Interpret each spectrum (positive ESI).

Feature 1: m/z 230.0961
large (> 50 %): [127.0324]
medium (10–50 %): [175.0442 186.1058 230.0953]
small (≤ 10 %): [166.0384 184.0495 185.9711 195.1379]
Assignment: Ion formula C9H16N3O2S+; adduct and structure open. Estimated probability 1.00. Observed at 206 s.
Peak assignments: 230.0953 C9H16N3O2S+ precursor; 186.1058 C8H16N3S+ (loss of CO2); 127.0324 C5H7N2S+

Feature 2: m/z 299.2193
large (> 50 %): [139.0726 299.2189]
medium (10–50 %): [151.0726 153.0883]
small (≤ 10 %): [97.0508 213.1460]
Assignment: Ion C13H27N6O2+, likely [M+H]+ of C13H26N6O2; structure open. Class: Triazines. Estimated probability 0.98. Observed at 209 s.
Peak assignments: 299.2189 C13H27N6O2+ precursor; 213.1460 C8H17N6O+ (loss of C5H10O)
Possible structures for C13H26N6O2 [M+H]+ (probability): 2-N,4-N-bis(butoxymethyl)-1,3,5-triazine-2,4,6-triamine, CCCCOCNc1nc(N)nc(NCOCCCC)n1 (0.42); 2-N,2-N-bis(butoxymethyl)-1,3,5-triazine-2,4,6-triamine, CCCCOCN(COCCCC)c1nc(N)nc(N)n1 (0.22); other (0.36)

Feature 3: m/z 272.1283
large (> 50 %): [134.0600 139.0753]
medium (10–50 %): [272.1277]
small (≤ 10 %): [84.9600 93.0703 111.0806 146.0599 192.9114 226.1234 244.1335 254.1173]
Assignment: Ion formula C16H18NO3+; adduct and structure open. Estimated probability 0.98. Observed at 209 s.
Peak assignments: 272.1277 C16H18NO3+ precursor; 244.1335 C15H18NO2+ (loss of CO); 146.0599 C9H8NO+; 139.0753 C8H11O2+; 134.0600 C8H8NO+

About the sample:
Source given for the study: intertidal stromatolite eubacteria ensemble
MS platform: Q Exactive
Preparation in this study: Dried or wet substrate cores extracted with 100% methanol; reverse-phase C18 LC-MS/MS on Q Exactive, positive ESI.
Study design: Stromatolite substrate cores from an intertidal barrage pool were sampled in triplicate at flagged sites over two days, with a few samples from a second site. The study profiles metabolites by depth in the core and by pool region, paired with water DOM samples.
Sample: material: stromatolite substrate core; core depth: top; extract: methanol (100%); method: C18 reverse phase, positive ESI, Q Exactive
Title: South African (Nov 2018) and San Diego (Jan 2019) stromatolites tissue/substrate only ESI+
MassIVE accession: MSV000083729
